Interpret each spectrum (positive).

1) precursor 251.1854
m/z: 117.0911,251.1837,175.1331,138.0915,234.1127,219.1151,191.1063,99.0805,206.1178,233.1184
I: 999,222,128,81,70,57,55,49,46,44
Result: Ion C12H27O5+, likely [M+H]+ of C12H26O5; structure open. Likely class: Organooxygen compounds. Eluted at 4.5 min.
Peak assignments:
  m/z 251.1837 C12H27O5+ (precursor)
  m/z 175.1331 C9H19O3+ (loss of C3H8O2)
  m/z 117.0911 C6H13O2+ (loss of C6H14O3)
  m/z 99.0805 C6H11O+ (loss of C6H16O4)

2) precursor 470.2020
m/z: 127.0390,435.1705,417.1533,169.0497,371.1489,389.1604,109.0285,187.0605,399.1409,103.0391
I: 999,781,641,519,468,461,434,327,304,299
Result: Composition C22H32NO10+; not identified further. Eluted at 4.7 min.
Peak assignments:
  m/z 389.1604 C21H25O7+ (loss of CH7NO3)
  m/z 371.1489 C21H23O6+ (loss of CH9NO4)
  m/z 187.0605 C8H11O5+
  m/z 169.0497 C8H9O4+
  m/z 127.0390 C6H7O3+
  m/z 109.0285 C6H5O2+
  m/z 103.0391 C4H7O3+

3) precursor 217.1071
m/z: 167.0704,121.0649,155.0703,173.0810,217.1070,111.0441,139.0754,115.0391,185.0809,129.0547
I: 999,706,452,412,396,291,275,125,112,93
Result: Ion formula probably C10H17O5+. Eluted at 4.6 min.
Peak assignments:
  m/z 217.1070 C10H17O5+ (precursor)
  m/z 185.0809 C9H13O4+ (loss of CH4O)
  m/z 173.0810 C8H13O4+ (loss of C2H4O)
  m/z 167.0704 C9H11O3+ (loss of CH6O2)
  m/z 155.0703 C8H11O3+ (loss of C2H6O2)
  m/z 139.0754 C8H11O2+ (loss of C2H6O3)
  m/z 129.0547 C6H9O3+ (loss of C4H8O2)
  m/z 121.0649 C8H9O+ (loss of C2H8O4)
  m/z 115.0391 C5H7O3+ (loss of C5H10O2)
  m/z 111.0441 C6H7O2+ (loss of C4H10O3)

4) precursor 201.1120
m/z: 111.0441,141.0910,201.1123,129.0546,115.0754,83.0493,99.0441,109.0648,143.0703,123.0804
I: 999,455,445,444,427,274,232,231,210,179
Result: Composition C10H17O4+; not identified further. Eluted at 5.0 min.
Peak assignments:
  m/z 201.1123 C10H17O4+ (precursor)
  m/z 143.0703 C7H11O3+ (loss of C3H6O)
  m/z 141.0910 C8H13O2+ (loss of C2H4O2)
  m/z 129.0546 C6H9O3+ (loss of C4H8O)
  m/z 123.0804 C8H11O+ (loss of C2H6O3)
  m/z 115.0754 C6H11O2+ (loss of C4H6O2)
  m/z 111.0441 C6H7O2+ (loss of C4H10O2)
  m/z 109.0648 C7H9O+ (loss of C3H8O3)
  m/z 99.0441 C5H7O2+ (loss of C5H10O2)
  m/z 83.0493 C5H7O+ (loss of C5H10O3)

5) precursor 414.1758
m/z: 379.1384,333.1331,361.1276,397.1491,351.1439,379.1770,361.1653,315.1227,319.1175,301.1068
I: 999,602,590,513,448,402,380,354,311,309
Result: Ion C19H28NO9+, likely [M+NH4]+ of C19H24O9; structure open. Eluted at 4.9 min.
Peak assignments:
  m/z 397.1491 C19H25O9+ (loss of NH3)
  m/z 379.1384 C19H23O8+ (loss of H2O + NH3)
  m/z 361.1276 C19H21O7+ (loss of 2 H2O + NH3)
  m/z 351.1439 C18H23O7+ (loss of CH5NO2)
  m/z 333.1331 C18H21O6+ (loss of CH7NO3)
  m/z 319.1175 C17H19O6+ (loss of C2H9NO3)
  m/z 315.1227 C18H19O5+ (loss of CH9NO4)
  m/z 301.1068 C17H17O5+ (loss of C2H11NO4)

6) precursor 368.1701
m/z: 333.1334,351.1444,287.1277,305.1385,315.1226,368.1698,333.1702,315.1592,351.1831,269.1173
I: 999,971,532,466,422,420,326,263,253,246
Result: Composition C18H26NO7+; not identified further. Eluted at 4.8 min.
Peak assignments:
  m/z 368.1698 C18H26NO7+ (precursor)
  m/z 351.1444 C18H23O7+ (loss of NH3)
  m/z 333.1334 C18H21O6+ (loss of H2O + NH3)
  m/z 315.1226 C18H19O5+ (loss of 2 H2O + NH3)
  m/z 305.1385 C17H21O5+ (loss of CH5NO2)
  m/z 287.1277 C17H19O4+ (loss of CH7NO3)
  m/z 269.1173 C17H17O3+ (loss of CH9NO4)

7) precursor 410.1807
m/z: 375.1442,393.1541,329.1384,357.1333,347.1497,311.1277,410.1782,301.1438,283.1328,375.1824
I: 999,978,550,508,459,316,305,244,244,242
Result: Ion C20H28NO8+, likely [M+NH4]+ of C20H24O8; structure open. Eluted at 4.8 min.
Peak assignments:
  m/z 410.1782 C20H28NO8+ (precursor)
  m/z 393.1541 C20H25O8+ (loss of NH3)
  m/z 375.1442 C20H23O7+ (loss of H2O + NH3)
  m/z 357.1333 C20H21O6+ (loss of 2 H2O + NH3)
  m/z 347.1497 C19H23O6+ (loss of CH5NO2)
  m/z 329.1384 C19H21O5+ (loss of CH7NO3)
  m/z 311.1277 C19H19O4+ (loss of CH9NO4)
  m/z 301.1438 C18H21O4+ (loss of C2H7NO4)
  m/z 283.1328 C18H19O3+ (loss of C2H9NO5)

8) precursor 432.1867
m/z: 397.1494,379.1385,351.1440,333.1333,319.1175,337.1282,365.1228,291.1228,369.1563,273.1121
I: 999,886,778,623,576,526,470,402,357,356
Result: Ion C19H30NO10+, likely [M+NH4]+ of C19H26O10; structure open. Eluted at 4.9 min.
Peak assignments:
  m/z 397.1494 C19H25O9+ (loss of H2O + NH3)
  m/z 379.1385 C19H23O8+ (loss of 2 H2O + NH3)
  m/z 365.1228 C18H21O8+ (loss of CH9NO2)
  m/z 351.1440 C18H23O7+ (loss of CH7NO3)
  m/z 337.1282 C17H21O7+ (loss of C2H9NO3)
  m/z 333.1333 C18H21O6+ (loss of CH9NO4)
  m/z 319.1175 C17H19O6+ (loss of C2H11NO4)
  m/z 291.1228 C16H19O5+ (loss of C3H11NO5)
  m/z 273.1121 C16H17O4+ (loss of C3H13NO6)

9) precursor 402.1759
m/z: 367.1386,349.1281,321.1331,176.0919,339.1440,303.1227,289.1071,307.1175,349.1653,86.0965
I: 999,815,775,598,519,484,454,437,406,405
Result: Composition C18H28NO9+; not identified further. Eluted at 4.8 min.
Peak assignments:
  m/z 367.1386 C18H23O8+ (loss of H2O + NH3)
  m/z 349.1281 C18H21O7+ (loss of 2 H2O + NH3)
  m/z 339.1440 C17H23O7+ (loss of CH5NO2)
  m/z 321.1331 C17H21O6+ (loss of CH7NO3)
  m/z 307.1175 C16H19O6+ (loss of C2H9NO3)
  m/z 303.1227 C17H19O5+ (loss of CH9NO4)
  m/z 289.1071 C16H17O5+ (loss of C2H11NO4)
  m/z 176.0919 C7H14NO4+

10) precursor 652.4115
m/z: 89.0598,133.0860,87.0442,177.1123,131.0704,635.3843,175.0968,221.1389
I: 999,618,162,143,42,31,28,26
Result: C28H58O15, [M+NH4]+: HO-PEG14-OH or an isomer (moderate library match). OCCOCCOCCOCCOCCOCCOCCOCCOCCOCCOCCOCCOCCOCCO. Eluted at 4.5 min.
Peak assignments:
  m/z 221.1389 C10H21O5+
  m/z 177.1123 C8H17O4+
  m/z 175.0968 C8H15O4+
  m/z 133.0860 C6H13O3+
  m/z 131.0704 C6H11O3+
  m/z 89.0598 C4H9O2+
  m/z 87.0442 C4H7O2+

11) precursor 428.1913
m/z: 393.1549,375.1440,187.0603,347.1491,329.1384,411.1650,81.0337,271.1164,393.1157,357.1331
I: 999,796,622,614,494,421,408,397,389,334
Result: Ion C20H30NO9+, likely [M+NH4]+ of C20H26O9; structure open. Eluted at 4.6 min.
Peak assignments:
  m/z 411.1650 C20H27O9+ (loss of NH3)
  m/z 393.1549 C20H25O8+ (loss of H2O + NH3)
  m/z 375.1440 C20H23O7+ (loss of 2 H2O + NH3)
  m/z 357.1331 C20H21O6+ (loss of H9NO3)
  m/z 347.1491 C19H23O6+ (loss of CH7NO3)
  m/z 329.1384 C19H21O5+ (loss of CH9NO4)
  m/z 187.0603 C8H11O5+
  m/z 81.0337 C5H5O+

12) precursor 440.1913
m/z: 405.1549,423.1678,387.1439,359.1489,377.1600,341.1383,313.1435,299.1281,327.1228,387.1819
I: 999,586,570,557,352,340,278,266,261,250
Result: Ion C21H30NO9+, likely [M+NH4]+ of C21H26O9; structure open. Eluted at 4.9 min.
Peak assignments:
  m/z 405.1549 C21H25O8+ (loss of H2O + NH3)
  m/z 387.1439 C21H23O7+ (loss of 2 H2O + NH3)
  m/z 377.1600 C20H25O7+ (loss of CH5NO2)
  m/z 359.1489 C20H23O6+ (loss of CH7NO3)
  m/z 341.1383 C20H21O5+ (loss of CH9NO4)
  m/z 327.1228 C19H19O5+ (loss of C2H11NO4)
  m/z 313.1435 C19H21O4+ (loss of C2H9NO5)
  m/z 299.1281 C18H19O4+ (loss of C3H11NO5)

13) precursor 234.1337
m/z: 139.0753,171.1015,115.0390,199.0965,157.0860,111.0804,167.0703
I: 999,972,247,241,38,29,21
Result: Ion C10H20NO5+, likely [M+NH4]+ of C10H16O5; structure open. Eluted at 4.9 min.
Peak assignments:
  m/z 199.0965 C10H15O4+ (loss of H2O + NH3)
  m/z 171.1015 C9H15O3+ (loss of CH5NO2)
  m/z 139.0753 C8H11O2+ (loss of C2H9NO3)
  m/z 115.0390 C5H7O3+ (loss of C5H13NO2)
Structure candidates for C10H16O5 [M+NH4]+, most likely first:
  7-methoxy-2,6-dimethyl-4,7-dioxoheptanoic acid, COC(=O)C(C)CC(=O)CC(C)C(=O)O (0.05)
  COC(=O)CC1(C(=O)O)CCC(C)(C)O1 (0.05)
  COC(=O)CCC(=O)CC(C)(C)C(=O)O (in silico) (0.03)
  not listed (0.87)

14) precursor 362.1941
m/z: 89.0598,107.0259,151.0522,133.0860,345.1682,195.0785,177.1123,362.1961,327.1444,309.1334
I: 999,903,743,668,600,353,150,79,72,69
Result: Ion C14H33ClNO7+, likely [M+NH4]+ of C14H29ClO7; structure open. Eluted at 4.7 min.
Peak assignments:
  m/z 362.1961 C14H33ClNO7+ (precursor)
  m/z 345.1682 C14H30ClO7+ (loss of NH3)
  m/z 195.0785 C8H16ClO3+ (loss of C6H17NO4)
  m/z 177.1123 C8H17O4+ (loss of C6H16ClNO3)
  m/z 151.0522 C6H12ClO2+
  m/z 133.0860 C6H13O3+
  m/z 107.0259 C4H8ClO+
  m/z 89.0598 C4H9O2+
Structure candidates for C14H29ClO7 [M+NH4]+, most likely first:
  OCCOCCOCCOCCOCCOCCOCCCl (0.43)
  not listed (0.57)

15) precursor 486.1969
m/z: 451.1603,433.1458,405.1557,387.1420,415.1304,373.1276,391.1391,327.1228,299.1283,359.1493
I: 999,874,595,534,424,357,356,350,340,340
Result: Ion C22H32NO11+, likely [M+NH4]+ of C22H28O11; structure open. Eluted at 4.6 min.
Peak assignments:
  m/z 451.1603 C22H27O10+ (loss of H2O + NH3)
  m/z 405.1557 C21H25O8+ (loss of CH7NO3)
  m/z 391.1391 C20H23O8+ (loss of C2H9NO3)
  m/z 373.1276 C20H21O7+ (loss of C2H11NO4)
  m/z 359.1493 C20H23O6+ (loss of C2H9NO5)
  m/z 327.1228 C19H19O5+ (loss of C3H13NO6)

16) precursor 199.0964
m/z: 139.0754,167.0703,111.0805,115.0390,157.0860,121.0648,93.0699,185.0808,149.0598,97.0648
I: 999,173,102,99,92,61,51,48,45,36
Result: Ion C10H15O4+, likely [M+H]+ of C10H14O4; structure open. Eluted at 4.7 min.
Peak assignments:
  m/z 185.0808 C9H13O4+ (loss of CH2)
  m/z 167.0703 C9H11O3+ (loss of CH4O)
  m/z 157.0860 C8H13O3+ (loss of C2H2O)
  m/z 149.0598 C9H9O2+ (loss of CH6O2)
  m/z 139.0754 C8H11O2+ (loss of C2H4O2)
  m/z 121.0648 C8H9O+ (loss of C2H6O3)
  m/z 115.0390 C5H7O3+ (loss of C5H8O)
  m/z 111.0805 C7H11O+ (loss of C3H4O3)
  m/z 93.0699 C7H9+ (loss of C3H6O4)

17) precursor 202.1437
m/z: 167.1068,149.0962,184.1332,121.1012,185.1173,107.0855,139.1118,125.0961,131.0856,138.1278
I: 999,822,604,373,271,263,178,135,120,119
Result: Composition C10H20NO3+; not identified further. Likely class: Lactones. Eluted at 4.9 min.
Peak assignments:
  m/z 185.1173 C10H17O3+ (loss of NH3)
  m/z 184.1332 C10H18NO2+ (loss of H2O)
  m/z 167.1068 C10H15O2+ (loss of H2O + NH3)
  m/z 149.0962 C10H13O+ (loss of 2 H2O + NH3)
  m/z 139.1118 C9H15O+ (loss of CH5NO2)
  m/z 131.0856 C10H11+ (loss of H9NO3)
  m/z 125.0961 C8H13O+ (loss of C2H7NO2)
  m/z 121.1012 C9H13+ (loss of CH7NO3)
  m/z 107.0855 C8H11+ (loss of C2H9NO3)

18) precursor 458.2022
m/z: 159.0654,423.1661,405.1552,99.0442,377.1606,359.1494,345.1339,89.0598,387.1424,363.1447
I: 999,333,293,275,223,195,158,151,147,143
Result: Ion C21H32NO10+, likely [M+NH4]+ of C21H28O10; structure open. Eluted at 4.9 min.
Peak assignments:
  m/z 423.1661 C21H27O9+ (loss of H2O + NH3)
  m/z 405.1552 C21H25O8+ (loss of 2 H2O + NH3)
  m/z 377.1606 C20H25O7+ (loss of CH7NO3)
  m/z 363.1447 C19H23O7+ (loss of C2H9NO3)
  m/z 359.1494 C20H23O6+ (loss of CH9NO4)
  m/z 345.1339 C19H21O6+ (loss of C2H11NO4)
  m/z 159.0654 C7H11O4+
  m/z 99.0442 C5H7O2+
  m/z 89.0598 C4H9O2+

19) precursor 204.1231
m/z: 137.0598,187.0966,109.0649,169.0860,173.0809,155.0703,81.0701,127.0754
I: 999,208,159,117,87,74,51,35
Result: Composition C9H18NO4+; not identified further. Eluted at 4.5 min.
Peak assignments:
  m/z 187.0966 C9H15O4+ (loss of NH3)
  m/z 173.0809 C8H13O4+ (loss of CH5N)
  m/z 169.0860 C9H13O3+ (loss of H2O + NH3)
  m/z 155.0703 C8H11O3+ (loss of CH7NO)
  m/z 137.0598 C8H9O2+ (loss of CH9NO2)
  m/z 109.0649 C7H9O+ (loss of C2H9NO3)
  m/z 81.0701 C6H9+ (loss of C3H9NO4)

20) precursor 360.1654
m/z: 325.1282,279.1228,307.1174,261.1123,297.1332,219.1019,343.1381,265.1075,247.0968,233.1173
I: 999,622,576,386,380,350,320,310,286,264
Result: Ion C16H26NO8+, likely [M+NH4]+ of C16H22O8; structure open. Eluted at 4.5 min.
Peak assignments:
  m/z 343.1381 C16H23O8+ (loss of NH3)
  m/z 325.1282 C16H21O7+ (loss of H2O + NH3)
  m/z 307.1174 C16H19O6+ (loss of 2 H2O + NH3)
  m/z 297.1332 C15H21O6+ (loss of CH5NO2)
  m/z 279.1228 C15H19O5+ (loss of CH7NO3)
  m/z 265.1075 C14H17O5+ (loss of C2H9NO3)
  m/z 261.1123 C15H17O4+ (loss of CH9NO4)
  m/z 247.0968 C14H15O4+ (loss of C2H11NO4)
  m/z 233.1173 C14H17O3+ (loss of C2H9NO5)
  m/z 219.1019 C13H15O3+ (loss of C3H11NO5)

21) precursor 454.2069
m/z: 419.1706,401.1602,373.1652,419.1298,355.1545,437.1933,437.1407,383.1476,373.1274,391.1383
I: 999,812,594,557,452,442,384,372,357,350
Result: Ion C22H32NO9+, likely [M+NH4]+ of C22H28O9; structure open. Likely class: Prenol lipids. Eluted at 5.0 min.
Peak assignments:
  m/z 419.1706 C22H27O8+ (loss of H2O + NH3)
  m/z 401.1602 C22H25O7+ (loss of 2 H2O + NH3)
  m/z 391.1383 C20H23O8+ (loss of C2H9NO)
  m/z 373.1652 C21H25O6+ (loss of CH7NO3)
  m/z 373.1274 C20H21O7+ (loss of C2H11NO2)
  m/z 355.1545 C21H23O5+ (loss of CH9NO4)

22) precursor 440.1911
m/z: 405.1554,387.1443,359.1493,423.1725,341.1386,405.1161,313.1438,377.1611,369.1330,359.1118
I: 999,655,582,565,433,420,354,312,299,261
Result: Ion C21H30NO9+, likely [M+NH4]+ of C21H26O9; structure open. Eluted at 4.4 min.
Peak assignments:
  m/z 405.1554 C21H25O8+ (loss of H2O + NH3)
  m/z 387.1443 C21H23O7+ (loss of 2 H2O + NH3)
  m/z 369.1330 C21H21O6+ (loss of H9NO3)
  m/z 359.1493 C20H23O6+ (loss of CH7NO3)
  m/z 359.1118 C19H19O7+ (loss of C2H11NO2)
  m/z 341.1386 C20H21O5+ (loss of CH9NO4)
  m/z 313.1438 C19H21O4+ (loss of C2H9NO5)

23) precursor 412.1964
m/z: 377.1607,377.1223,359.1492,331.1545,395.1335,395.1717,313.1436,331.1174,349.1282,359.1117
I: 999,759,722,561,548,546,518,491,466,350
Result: Ion C20H30NO8+, likely [M+NH4]+ of C20H26O8; structure open. Eluted at 4.5 min.
Peak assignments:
  m/z 377.1607 C20H25O7+ (loss of H2O + NH3)
  m/z 359.1492 C20H23O6+ (loss of 2 H2O + NH3)
  m/z 349.1282 C18H21O7+ (loss of C2H9NO)
  m/z 331.1545 C19H23O5+ (loss of CH7NO3)
  m/z 331.1174 C18H19O6+ (loss of C2H11NO2)
  m/z 313.1436 C19H21O4+ (loss of CH9NO4)

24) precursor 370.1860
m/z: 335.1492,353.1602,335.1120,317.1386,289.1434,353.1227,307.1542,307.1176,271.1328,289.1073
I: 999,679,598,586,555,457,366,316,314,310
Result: Ion C18H28NO7+, likely [M+NH4]+ of C18H24O7; structure open. Eluted at 4.9 min.
Peak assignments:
  m/z 353.1602 C18H25O7+ (loss of NH3)
  m/z 335.1492 C18H23O6+ (loss of H2O + NH3)
  m/z 317.1386 C18H21O5+ (loss of 2 H2O + NH3)
  m/z 307.1542 C17H23O5+ (loss of CH5NO2)
  m/z 307.1176 C16H19O6+ (loss of C2H9NO)
  m/z 289.1434 C17H21O4+ (loss of CH7NO3)
  m/z 289.1073 C16H17O5+ (loss of C2H11NO2)
  m/z 271.1328 C17H19O3+ (loss of CH9NO4)

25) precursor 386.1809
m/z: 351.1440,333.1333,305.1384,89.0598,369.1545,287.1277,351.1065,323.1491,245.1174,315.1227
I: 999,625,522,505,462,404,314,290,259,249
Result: Ion C18H28NO8+, likely [M+NH4]+ of C18H24O8; structure open. Eluted at 4.6 min.
Peak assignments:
  m/z 369.1545 C18H25O8+ (loss of NH3)
  m/z 351.1440 C18H23O7+ (loss of H2O + NH3)
  m/z 333.1333 C18H21O6+ (loss of 2 H2O + NH3)
  m/z 323.1491 C17H23O6+ (loss of CH5NO2)
  m/z 315.1227 C18H19O5+ (loss of H9NO3)
  m/z 305.1384 C17H21O5+ (loss of CH7NO3)
  m/z 287.1277 C17H19O4+ (loss of CH9NO4)
  m/z 245.1174 C15H17O3+ (loss of C3H11NO5)
  m/z 89.0598 C4H9O2+

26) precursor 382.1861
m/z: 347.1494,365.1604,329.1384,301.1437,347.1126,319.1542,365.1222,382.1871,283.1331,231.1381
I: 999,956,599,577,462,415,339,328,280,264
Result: Composition C19H28NO7+; not identified further. Eluted at 5.1 min.
Peak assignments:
  m/z 382.1871 C19H28NO7+ (precursor)
  m/z 365.1604 C19H25O7+ (loss of NH3)
  m/z 347.1494 C19H23O6+ (loss of H2O + NH3)
  m/z 329.1384 C19H21O5+ (loss of 2 H2O + NH3)
  m/z 319.1542 C18H23O5+ (loss of CH5NO2)
  m/z 301.1437 C18H21O4+ (loss of CH7NO3)
  m/z 283.1331 C18H19O3+ (loss of CH9NO4)
  m/z 231.1381 C15H19O2+ (loss of C4H9NO5)

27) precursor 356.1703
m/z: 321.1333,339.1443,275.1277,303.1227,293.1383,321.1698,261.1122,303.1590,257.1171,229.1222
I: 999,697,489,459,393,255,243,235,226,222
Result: Ion C17H26NO7+, likely [M+NH4]+ of C17H22O7; structure open. Eluted at 4.7 min.
Peak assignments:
  m/z 339.1443 C17H23O7+ (loss of NH3)
  m/z 321.1333 C17H21O6+ (loss of H2O + NH3)
  m/z 303.1227 C17H19O5+ (loss of 2 H2O + NH3)
  m/z 293.1383 C16H21O5+ (loss of CH5NO2)
  m/z 275.1277 C16H19O4+ (loss of CH7NO3)
  m/z 261.1122 C15H17O4+ (loss of C2H9NO3)
  m/z 257.1171 C16H17O3+ (loss of CH9NO4)
  m/z 229.1222 C15H17O2+ (loss of C2H9NO5)

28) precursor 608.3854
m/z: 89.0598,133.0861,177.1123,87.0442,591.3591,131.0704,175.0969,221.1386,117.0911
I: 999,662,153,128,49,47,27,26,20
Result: Tentative: HO-PEG13-OH (C26H54O14, [M+NH4]+), OCCOCCOCCOCCOCCOCCOCCOCCOCCOCCOCCOCCOCCO, or a close isomer. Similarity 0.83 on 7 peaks. Eluted at 4.5 min.
Peak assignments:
  m/z 221.1386 C10H21O5+
  m/z 177.1123 C8H17O4+
  m/z 133.0861 C6H13O3+
  m/z 117.0911 C6H13O2+
  m/z 89.0598 C4H9O2+
  m/z 87.0442 C4H7O2+

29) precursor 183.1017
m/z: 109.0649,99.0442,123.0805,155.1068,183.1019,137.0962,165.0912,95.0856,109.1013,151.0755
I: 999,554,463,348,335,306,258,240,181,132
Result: Composition C10H15O3+; not identified further. Eluted at 5.0 min.
Peak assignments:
  m/z 183.1019 C10H15O3+ (precursor)
  m/z 165.0912 C10H13O2+ (loss of H2O)
  m/z 155.1068 C9H15O2+ (loss of CO)
  m/z 151.0755 C9H11O2+ (loss of CH4O)
  m/z 137.0962 C9H13O+ (loss of CH2O2)
  m/z 123.0805 C8H11O+ (loss of C2H4O2)
  m/z 109.1013 C8H13+ (loss of C2H2O3)
  m/z 109.0649 C7H9O+ (loss of C3H6O2)
  m/z 99.0442 C5H7O2+ (loss of C5H8O)
  m/z 95.0856 C7H11+ (loss of C3H4O3)

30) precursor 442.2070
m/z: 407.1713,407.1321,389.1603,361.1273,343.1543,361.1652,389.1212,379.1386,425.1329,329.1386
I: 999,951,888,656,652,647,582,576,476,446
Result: Ion C21H32NO9+, likely [M+NH4]+ of C21H28O9; structure open. Eluted at 4.9 min.
Peak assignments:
  m/z 407.1713 C21H27O8+ (loss of H2O + NH3)
  m/z 389.1603 C21H25O7+ (loss of 2 H2O + NH3)
  m/z 379.1386 C19H23O8+ (loss of C2H9NO)
  m/z 361.1652 C20H25O6+ (loss of CH7NO3)
  m/z 343.1543 C20H23O5+ (loss of CH9NO4)
  m/z 329.1386 C19H21O5+ (loss of C2H11NO4)

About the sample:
Source given for the study: Ocean Environmental Samples
Mass spectrometer: Q Exactive
Study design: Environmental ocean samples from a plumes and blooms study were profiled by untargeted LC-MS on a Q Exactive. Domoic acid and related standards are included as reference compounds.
This injection: method: Q Exactive LC-MS
Title: 220420 PlumesBlooms EnvMetabOrbi
